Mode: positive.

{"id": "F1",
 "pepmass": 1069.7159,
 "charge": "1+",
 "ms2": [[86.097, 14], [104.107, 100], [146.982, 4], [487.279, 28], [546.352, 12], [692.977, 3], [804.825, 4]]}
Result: Composition C52H108N2NaO14P2+; not identified further. Likely class: Glycerophospholipids. Estimated probability 0.99. Observed at 6.9 min.
Assigned peaks: 104.107 C5H14NO+; 86.097 C5H12N+

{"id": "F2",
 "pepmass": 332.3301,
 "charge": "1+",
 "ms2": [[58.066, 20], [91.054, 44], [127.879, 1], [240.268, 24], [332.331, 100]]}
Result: Benzyl-dimethyl-tetradecylammonium, CCCCCCCCCCCCCC[N+](C)(C)Cc1ccccc1 or a close isomer (C23H42N, [M]+). Likely class: Benzene and substituted derivatives. Estimated probability 0.97. Observed at 6.9 min.
Assigned peaks: 332.331 C23H42N+ (precursor); 240.268 C16H34N+ (C7H8 lost); 91.054 C7H7+; 58.066 C3H8N+
Structure candidates for C23H42N [M]+, most likely first: Benzyl-dimethyl-tetradecylammonium, CCCCCCCCCCCCCC[N+](C)(C)Cc1ccccc1, p=97%; other, p=3%

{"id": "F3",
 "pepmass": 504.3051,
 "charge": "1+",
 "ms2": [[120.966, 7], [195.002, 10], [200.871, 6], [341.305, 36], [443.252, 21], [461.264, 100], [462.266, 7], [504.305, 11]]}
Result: C23H48NO7P, seen as [M+Na]+: LPE 18:0. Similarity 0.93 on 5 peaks. Observed at 6.8 min.
Assigned peaks: 504.305 C23H48NNaO7P+ (precursor); 461.264 C21H43NaO7P+ (C2H5N lost); 443.252 C21H41NaO6P+ (C2H7NO lost); 341.305 C21H41O3+; 195.002 C3H9NaO6P+

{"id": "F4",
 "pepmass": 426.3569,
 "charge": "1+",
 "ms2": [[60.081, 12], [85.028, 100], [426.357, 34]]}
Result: Composition C25H48NO4+; not identified further. Likely class: Fatty Acyls. Estimated probability 1.00. Observed at 6.9 min.
Assigned peaks: 426.357 C25H48NO4+ (precursor); 85.028 C4H5O2+; 60.081 C3H10N+

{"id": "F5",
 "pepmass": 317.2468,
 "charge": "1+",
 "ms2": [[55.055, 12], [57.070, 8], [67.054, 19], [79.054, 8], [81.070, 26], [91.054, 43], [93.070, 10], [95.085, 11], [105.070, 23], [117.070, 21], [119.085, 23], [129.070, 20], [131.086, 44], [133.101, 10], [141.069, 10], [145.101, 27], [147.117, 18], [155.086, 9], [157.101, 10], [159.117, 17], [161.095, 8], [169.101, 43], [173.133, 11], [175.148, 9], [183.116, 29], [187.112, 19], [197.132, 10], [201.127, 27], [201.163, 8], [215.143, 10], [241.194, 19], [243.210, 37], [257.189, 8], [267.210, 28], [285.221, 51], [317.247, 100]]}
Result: Composition C21H33O2+; not identified further. Estimated probability 1.00. Observed at 7.1 min.
Assigned peaks: 317.247 C21H33O2+ (precursor); 285.221 C20H29O+ (CH4O lost); 267.210 C20H27+ (CH6O2 lost); 257.189 C18H25O+ (C3H8O lost); 243.210 C18H27+ (C3H6O2 lost); 241.194 C18H25+ (C3H8O2 lost); 215.143 C15H19O+; 201.163 C15H21+; 201.127 C14H17O+; 187.112 C13H15O+; 175.148 C13H19+; 173.133 C13H17+; 169.101 C13H13+; 161.095 C11H13O+; 159.117 C12H15+; 157.101 C12H13+; 155.086 C12H11+; 147.117 C11H15+; 145.101 C11H13+; 141.069 C11H9+; 133.101 C10H13+; 131.086 C10H11+; 129.070 C10H9+; 119.085 C9H11+; 117.070 C9H9+; 105.070 C8H9+; 95.085 C7H11+; 93.070 C7H9+; 91.054 C7H7+; 81.070 C6H9+; 79.054 C6H7+; 67.054 C5H7+; 57.070 C4H9+; 55.055 C4H7+

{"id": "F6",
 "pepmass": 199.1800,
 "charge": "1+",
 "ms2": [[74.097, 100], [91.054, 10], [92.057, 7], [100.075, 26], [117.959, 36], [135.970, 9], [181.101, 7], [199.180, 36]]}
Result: Ion C11H23N2O+, likely [M+H]+ of C11H22N2O; structure open. Likely class: Organic carbonic acids and derivatives. Estimated probability 0.94. Observed at 7.1 min.
Assigned peaks: 199.180 C11H23N2O+ (precursor); 100.075 C5H10NO+ (C6H13N lost); 91.054 C7H7+; 74.097 C4H12N+
Structure candidates for C11H22N2O [M+H]+, most likely first: 3-cyclohexyl-1,1-diethylurea, CCN(CC)C(=O)NC1CCCCC1, p=38%; other, p=62%

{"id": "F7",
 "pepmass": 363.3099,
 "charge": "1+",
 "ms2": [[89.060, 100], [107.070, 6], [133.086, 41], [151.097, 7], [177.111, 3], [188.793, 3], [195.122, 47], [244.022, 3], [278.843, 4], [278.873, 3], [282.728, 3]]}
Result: Ion C20H43O5+, likely [M+H]+ of C20H42O5; structure open. Likely class: Organooxygen compounds. Estimated probability 0.98. Observed at 7.0 min.
Assigned peaks: 195.122 C8H19O5+; 151.097 C6H15O4+; 107.070 C4H11O3+
Structure candidates for C20H42O5 [M+H]+, most likely first: 3,6,9,12-Tetraoxatetracosan-1-ol, CCCCCCCCCCCCOCCOCCOCCOCCO, p=30%; 2-[2-[2-(2-dodecan-2-yloxyethoxy)ethoxy]ethoxy]ethanol, CCCCCCCCCCC(C)OCCOCCOCCOCCO, p=8%; other, p=62%

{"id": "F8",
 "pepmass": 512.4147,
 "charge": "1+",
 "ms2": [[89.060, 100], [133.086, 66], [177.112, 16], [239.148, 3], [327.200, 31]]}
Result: Ion C26H58NO8+, likely [M+NH4]+ of C26H54O8; structure open. Likely class: Organooxygen compounds. Estimated probability 0.96. Observed at 7.0 min.
Assigned peaks: 327.200 C14H31O8+; 177.112 C8H17O4+; 133.086 C6H13O3+; 89.060 C4H9O2+
Structure candidates for C26H54O8 [M+NH4]+, most likely first: Dodecylheptaglycol, CCCCCCCCCCCCOCCOCCOCCOCCOCCOCCOCCO, p=30%; CCCCCCCCCCC(C)OCCOCCOCCOCCOCCOCCOCCO (in silico), p=5%; other, p=65%

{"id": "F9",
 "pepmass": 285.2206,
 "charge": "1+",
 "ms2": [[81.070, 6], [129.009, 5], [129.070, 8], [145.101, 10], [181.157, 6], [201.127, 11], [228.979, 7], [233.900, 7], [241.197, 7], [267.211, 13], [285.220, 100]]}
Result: Composition C20H29O+; not identified further. Estimated probability 0.96. Observed at 6.8 min.
Assigned peaks: 285.220 C20H29O+ (precursor); 267.211 C20H27+ (H2O lost); 201.127 C14H17O+ (C6H12 lost); 145.101 C11H13+; 129.070 C10H9+; 81.070 C6H9+
Structure candidates, most likely first: Cc1ccc2c(c1)CCC1C2C(O)CC2(C)C(C)CCC12 as [M+H]+, p=16%; Dimethandrolone, CC1CC2(C)C(O)CCC2C2C(C)CC3=CC(=O)CCC3C12 as [M+H-H2O]+, p=10%; CC(=O)C1CCC2C3CCC4=CCCCC4=C3CCC12C as [M+H]+, p=4%; C=C1C=C2C(CCO)CCC3CC=CC4(C1C4(C)C)C23C as [M+H]+, p=4%; other, p=66%

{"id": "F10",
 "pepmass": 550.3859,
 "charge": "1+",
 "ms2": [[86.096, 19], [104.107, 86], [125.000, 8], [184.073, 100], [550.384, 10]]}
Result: lysophosphatidylcholine; LPC 20:1; C28H56NO7P; [M+H]+. The chain is known only by its carbons and double bonds. Observed at 7.0 min.
Assigned peaks: 550.384 C28H57NO7P+ (precursor); 184.073 C5H15NO4P+; 125.000 C2H6O4P+; 104.107 C5H14NO+; 86.096 C5H12N+

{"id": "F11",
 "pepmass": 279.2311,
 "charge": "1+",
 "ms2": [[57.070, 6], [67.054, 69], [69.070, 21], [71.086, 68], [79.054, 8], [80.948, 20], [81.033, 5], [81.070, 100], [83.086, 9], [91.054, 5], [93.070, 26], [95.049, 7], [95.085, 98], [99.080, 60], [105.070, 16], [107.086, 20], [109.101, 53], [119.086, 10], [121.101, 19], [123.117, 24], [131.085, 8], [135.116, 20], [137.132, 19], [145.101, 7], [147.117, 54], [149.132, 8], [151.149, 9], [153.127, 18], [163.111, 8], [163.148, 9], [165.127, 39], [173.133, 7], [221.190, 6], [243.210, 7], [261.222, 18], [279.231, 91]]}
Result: Composition C18H31O2+; not identified further. Estimated probability 1.00. Observed at 6.8 min.
Assigned peaks: 279.231 C18H31O2+ (precursor); 261.222 C18H29O+ (H2O lost); 243.210 C18H27+ (2 H2O lost); 221.190 C15H25O+ (C3H6O lost); 165.127 C11H17O+; 163.148 C12H19+; 163.111 C11H15O+; 153.127 C10H17O+; 151.149 C11H19+; 149.132 C11H17+; 147.117 C11H15+; 145.101 C11H13+; 137.132 C10H17+; 135.116 C10H15+; 131.085 C10H11+; 123.117 C9H15+; 121.101 C9H13+; 119.086 C9H11+; 109.101 C8H13+; 107.086 C8H11+; 105.070 C8H9+; 99.080 C6H11O+; 95.085 C7H11+; 95.049 C6H7O+; 93.070 C7H9+; 91.054 C7H7+; 83.086 C6H11+; 81.070 C6H9+; 81.033 C5H5O+; 79.054 C6H7+; 71.086 C5H11+; 69.070 C5H9+; 67.054 C5H7+; 57.070 C4H9+

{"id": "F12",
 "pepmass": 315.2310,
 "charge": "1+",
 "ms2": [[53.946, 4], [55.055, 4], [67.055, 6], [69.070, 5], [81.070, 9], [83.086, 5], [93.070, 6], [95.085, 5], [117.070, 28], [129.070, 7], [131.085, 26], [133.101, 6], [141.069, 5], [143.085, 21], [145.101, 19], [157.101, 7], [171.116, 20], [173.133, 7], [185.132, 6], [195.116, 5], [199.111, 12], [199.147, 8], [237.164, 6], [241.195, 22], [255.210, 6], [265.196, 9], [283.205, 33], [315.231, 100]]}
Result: Composition C21H31O2+; not identified further. Estimated probability 1.00. Observed at 6.9 min.
Assigned peaks: 315.231 C21H31O2+ (precursor); 283.205 C20H27O+ (CH4O lost); 255.210 C19H27+ (C2H4O2 lost); 241.195 C18H25+ (C3H6O2 lost); 237.164 C18H21+ (C3H10O2 lost); 199.111 C14H15O+; 185.132 C14H17+; 173.133 C13H17+; 171.116 C13H15+; 157.101 C12H13+; 145.101 C11H13+; 143.085 C11H11+; 141.069 C11H9+; 133.101 C10H13+; 131.085 C10H11+; 129.070 C10H9+; 117.070 C9H9+; 95.085 C7H11+; 93.070 C7H9+; 83.086 C6H11+; 81.070 C6H9+; 69.070 C5H9+; 67.055 C5H7+; 55.055 C4H7+

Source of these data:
Organism or sample type: Mus musculus
MS platform: Q Exactive
Preparation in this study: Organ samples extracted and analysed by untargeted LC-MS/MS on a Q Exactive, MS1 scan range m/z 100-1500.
Run details: sex: female
Study: ABX 3D Mouse Plates 22-28
